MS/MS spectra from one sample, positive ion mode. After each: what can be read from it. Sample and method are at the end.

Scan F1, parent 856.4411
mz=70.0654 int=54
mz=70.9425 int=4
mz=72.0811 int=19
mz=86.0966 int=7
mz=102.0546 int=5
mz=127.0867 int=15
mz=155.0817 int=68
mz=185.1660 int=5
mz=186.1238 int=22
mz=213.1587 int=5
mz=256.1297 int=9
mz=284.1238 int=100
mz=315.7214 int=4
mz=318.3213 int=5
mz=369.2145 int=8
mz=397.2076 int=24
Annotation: Composition C37H62N9O14+; not identified further. Likely class: Carboxylic acids and derivatives. Observed at 162 s.
Annotated peaks: 284.1238 C12H18N3O5+; 186.1238 C8H16N3O2+; 155.0817 C7H11N2O2+; 127.0867 C6H11N2O+; 102.0546 C4H8NO2+; 86.0966 C5H12N+; 72.0811 C4H10N+; 70.0654 C4H8N+

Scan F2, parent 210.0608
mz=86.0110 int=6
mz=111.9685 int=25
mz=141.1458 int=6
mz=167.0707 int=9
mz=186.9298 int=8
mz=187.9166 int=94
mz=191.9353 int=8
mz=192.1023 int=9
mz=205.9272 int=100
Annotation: Unknown. Observed at 44 s.

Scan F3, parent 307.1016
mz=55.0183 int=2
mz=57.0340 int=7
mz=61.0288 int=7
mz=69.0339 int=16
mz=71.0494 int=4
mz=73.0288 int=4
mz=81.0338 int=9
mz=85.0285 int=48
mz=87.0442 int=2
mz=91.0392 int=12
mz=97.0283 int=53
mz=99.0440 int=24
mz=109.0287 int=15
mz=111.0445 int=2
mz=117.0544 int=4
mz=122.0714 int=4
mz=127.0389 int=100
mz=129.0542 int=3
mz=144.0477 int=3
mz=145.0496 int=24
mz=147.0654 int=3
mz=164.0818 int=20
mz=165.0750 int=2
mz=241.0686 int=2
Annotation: Level 3: related to the [M+H-H2O]+ ion of Melibiose, OCC1OC(OCC2OC(O)C(O)C(O)C2O)C(O)C(O)C1O, with -H2O (-18.0106 Da). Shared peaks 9, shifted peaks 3. That gives C12H19O9+. The link is tentative. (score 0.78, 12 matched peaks). Observed at 24 s.
Annotated peaks: 145.0496 C6H9O4+ loss of C6H10O5; 127.0389 C6H7O3+ loss of C6H12O6; 117.0544 C5H9O3+ loss of C7H10O6; 109.0287 C6H5O2+ loss of C6H14O7; 99.0440 C5H7O2+; 97.0283 C5H5O2+; 91.0392 C3H7O3+; 87.0442 C4H7O2+; 85.0285 C4H5O2+; 81.0338 C5H5O+; 73.0288 C3H5O2+; 71.0494 C4H7O+; 69.0339 C4H5O+; 61.0288 C2H5O2+; 57.0340 C3H5O+; 55.0183 C3H3O+

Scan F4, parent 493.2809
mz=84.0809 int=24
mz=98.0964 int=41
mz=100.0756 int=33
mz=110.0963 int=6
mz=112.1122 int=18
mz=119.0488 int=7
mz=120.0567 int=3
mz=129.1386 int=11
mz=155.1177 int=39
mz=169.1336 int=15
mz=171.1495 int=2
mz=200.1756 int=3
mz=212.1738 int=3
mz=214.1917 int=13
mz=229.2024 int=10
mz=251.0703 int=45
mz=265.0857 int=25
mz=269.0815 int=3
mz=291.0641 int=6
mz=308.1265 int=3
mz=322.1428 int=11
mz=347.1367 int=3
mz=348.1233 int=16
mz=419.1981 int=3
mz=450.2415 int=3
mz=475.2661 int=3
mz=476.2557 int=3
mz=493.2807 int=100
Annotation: C28H37N4O4+; most likely C28H36N4O4 as [M+H]+. No structure assigned. Observed at 146 s.
Ranked candidates for C28H36N4O4 [M+H]+: O=C1C2c3cc(ccc3OC2c2ccc(O)cc2)C2CC(O)=NCCCN1CCCCNCCCN2 (0.28); O=C1CC2NCCCNCCCCN(CCCN1)C(=O)C=Cc1ccc(O)c(c1)Oc1ccc2cc1 (0.17); O=C1CC2NCCCCNCCCN(CCCN1)C(=O)C1c3cc2ccc3OC1c1ccc(O)cc1 (0.05); O=C1CC2NCCCNCCCCN(CCCN1)C(=O)C1c3c(cccc32)OC1c1ccc(O)cc1 (0.04); something else (0.46)
Annotated peaks: 493.2807 C28H37N4O4+ (precursor); 476.2557 C28H34N3O4+ loss of NH3; 348.1233 C21H18NO4+ loss of C7H19N3; 291.0641 C16H9N3O3+•; 265.0857 C17H13O3+; 251.0703 C16H11O3+; 229.2024 C11H25N4O+; 214.1917 C11H24N3O+; 200.1756 C10H22N3O+; 171.1495 C9H19N2O+; 169.1336 C9H17N2O+; 155.1177 C8H15N2O+; 129.1386 C7H17N2+; 119.0488 C8H7O+; 112.1122 C7H14N+; 110.0963 C7H12N+; 100.0756 C5H10NO+; 98.0964 C6H12N+; 84.0809 C5H10N+

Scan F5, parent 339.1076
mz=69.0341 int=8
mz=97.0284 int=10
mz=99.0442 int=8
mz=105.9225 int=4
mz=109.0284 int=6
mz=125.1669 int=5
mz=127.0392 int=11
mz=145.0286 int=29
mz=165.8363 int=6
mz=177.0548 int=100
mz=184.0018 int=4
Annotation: Composition C16H19O8+; not identified further. Likely class: Cinnamic acids and derivatives. Observed at 152 s.
Annotated peaks: 177.0548 C10H9O3+ loss of C6H10O5; 145.0286 C9H5O2+ loss of C7H14O6; 127.0392 C6H7O3+; 109.0284 C6H5O2+; 99.0442 C5H7O2+; 97.0284 C5H5O2+; 69.0341 C4H5O+

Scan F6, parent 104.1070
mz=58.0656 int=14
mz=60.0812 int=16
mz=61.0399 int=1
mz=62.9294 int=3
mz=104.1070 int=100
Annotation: Composition C5H14NO+; not identified further. Observed at 167 s.
Annotated peaks: 104.1070 C5H14NO+ (precursor); 60.0812 C3H10N+ loss of C2H4O; 58.0656 C3H8N+ loss of C2H6O

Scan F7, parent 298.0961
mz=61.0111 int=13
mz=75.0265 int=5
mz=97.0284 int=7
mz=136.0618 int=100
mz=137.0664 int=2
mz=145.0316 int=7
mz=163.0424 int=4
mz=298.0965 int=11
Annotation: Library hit: 5'-methylthioadenosine; C11H15N5O3S; [M+H]+; CSCC1OC(n2cnc3c(N)ncnc32)C(O)C1O. Belongs to 5-deoxyribonucleosides. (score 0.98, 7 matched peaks). Observed at 54 s.
Annotated peaks: 298.0965 C11H16N5O3S+ (precursor); 163.0424 C6H11O3S+ (piece *C1OC(CSC)C(O)C1O); 145.0316 C6H9O2S+ loss of C5H7N5O; 136.0618 C5H6N5+ protonated adenine; 97.0284 C5H5O2+; 75.0265 C3H7S+; 61.0111 C2H5S+

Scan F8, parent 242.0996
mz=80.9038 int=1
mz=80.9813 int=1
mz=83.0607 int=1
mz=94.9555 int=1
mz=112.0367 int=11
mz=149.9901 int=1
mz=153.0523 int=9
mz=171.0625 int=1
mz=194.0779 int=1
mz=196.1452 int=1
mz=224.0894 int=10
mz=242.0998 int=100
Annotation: Neutral formula C9H17NO5 ([M+Na]+); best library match pantothenic acid, SMILES C(CC(=O)O)NC(=O)C(O)C(C)(C)CO. Belongs to Organooxygen compounds. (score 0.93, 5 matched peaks). Observed at 34 s.
Annotated peaks: 242.0998 C9H17NNaO5+ (precursor); 224.0894 C9H15NNaO4+ loss of H2O; 194.0779 C8H13NNaO3+ loss of CH4O2; 171.0625 C6H12NaO4+ loss of C3H5NO; 153.0523 C6H10NaO3+ loss of C3H7NO2; 112.0367 C3H7NNaO2+ loss of C6H10O3

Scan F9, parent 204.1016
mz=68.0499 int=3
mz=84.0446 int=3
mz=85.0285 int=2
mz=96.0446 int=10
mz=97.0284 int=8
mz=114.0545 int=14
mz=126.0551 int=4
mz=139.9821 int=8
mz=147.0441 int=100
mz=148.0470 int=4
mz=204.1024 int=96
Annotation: Composition C12H14NO2+; not identified further. Observed at 180 s.
Annotated peaks: 204.1024 C12H14NO2+ (precursor); 147.0441 C9H7O2+ loss of C3H7N; 114.0545 C5H8NO2+ loss of C7H6; 97.0284 C5H5O2+ loss of C7H9N; 96.0446 C5H6NO+ loss of C7H8O

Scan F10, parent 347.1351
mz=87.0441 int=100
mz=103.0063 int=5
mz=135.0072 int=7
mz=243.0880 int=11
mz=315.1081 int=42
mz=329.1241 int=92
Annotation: C16H19N4O5+; most likely C16H18N4O5 as [M+H]+. No structure assigned. Observed at 171 s.
Annotated peaks: 329.1241 C16H17N4O4+ loss of H2O; 315.1081 C15H15N4O4+ loss of CH4O; 243.0880 C12H11N4O2+ loss of C4H8O3; 87.0441 C4H7O2+

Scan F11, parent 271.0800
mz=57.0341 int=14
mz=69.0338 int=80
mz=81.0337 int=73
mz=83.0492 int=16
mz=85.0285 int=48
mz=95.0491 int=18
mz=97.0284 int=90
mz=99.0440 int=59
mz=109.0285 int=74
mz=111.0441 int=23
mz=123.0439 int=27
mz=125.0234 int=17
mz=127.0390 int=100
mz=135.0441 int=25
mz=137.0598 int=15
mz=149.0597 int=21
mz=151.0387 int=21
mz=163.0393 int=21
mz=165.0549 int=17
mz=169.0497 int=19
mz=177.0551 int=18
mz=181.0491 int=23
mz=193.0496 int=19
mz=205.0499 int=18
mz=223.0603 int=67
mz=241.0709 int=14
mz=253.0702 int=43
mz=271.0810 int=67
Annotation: Composition C12H15O7+; not identified further. Observed at 22 s.
Annotated peaks: 271.0810 C12H15O7+ (precursor); 253.0702 C12H13O6+ loss of H2O; 241.0709 C11H13O6+ loss of CH2O; 223.0603 C11H11O5+ loss of CH4O2; 205.0499 C11H9O4+ loss of CH6O3; 193.0496 C10H9O4+ loss of C2H6O3; 181.0491 C9H9O4+ loss of C3H6O3; 177.0551 C10H9O3+ loss of C2H6O4; 169.0497 C8H9O4+ loss of C4H6O3; 165.0549 C9H9O3+ loss of C3H6O4; 163.0393 C9H7O3+ loss of C3H8O4; 151.0387 C8H7O3+ loss of C4H8O4; 149.0597 C9H9O2+ loss of C3H6O5; 137.0598 C8H9O2+ loss of C4H6O5; 135.0441 C8H7O2+ loss of C4H8O5; 127.0390 C6H7O3+ loss of C6H8O4; 125.0234 C6H5O3+ loss of C6H10O4; 123.0439 C7H7O2+ loss of C5H8O5; 111.0441 C6H7O2+ loss of C6H8O5; 109.0285 C6H5O2+ loss of C6H10O5; 99.0440 C5H7O2+ loss of C7H8O5; 97.0284 C5H5O2+ loss of C7H10O5; 95.0491 C6H7O+ loss of C6H8O6; 85.0285 C4H5O2+ loss of C8H10O5; 83.0492 C5H7O+ loss of C7H8O6; 81.0337 C5H5O+ loss of C7H10O6; 69.0338 C4H5O+; 57.0341 C3H5O+

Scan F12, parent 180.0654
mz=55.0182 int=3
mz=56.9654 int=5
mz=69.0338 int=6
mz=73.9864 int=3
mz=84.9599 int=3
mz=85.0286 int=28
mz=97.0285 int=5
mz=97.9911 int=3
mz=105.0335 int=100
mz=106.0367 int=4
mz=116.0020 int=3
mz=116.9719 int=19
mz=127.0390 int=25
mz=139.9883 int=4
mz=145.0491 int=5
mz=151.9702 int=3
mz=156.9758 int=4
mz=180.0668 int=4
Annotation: Composition C9H10NO3+; not identified further. Likely class: Benzene and substituted derivatives. Observed at 91 s.
Annotated peaks: 180.0668 C9H10NO3+ (precursor); 127.0390 C6H7O3+ loss of C3H3N; 105.0335 C7H5O+ loss of C2H5NO2; 97.0285 C5H5O2+ loss of C4H5NO; 85.0286 C4H5O2+ loss of C5H5NO; 69.0338 C4H5O+ loss of C5H5NO2

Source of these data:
Acquired on: Q Exactive
Preparation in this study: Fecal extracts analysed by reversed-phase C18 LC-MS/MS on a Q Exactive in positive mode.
Run type: medium control
Study: ONR Primary - Rat - fecal
Tags: ONR, Stool, metabolomics, sleep, GNPS
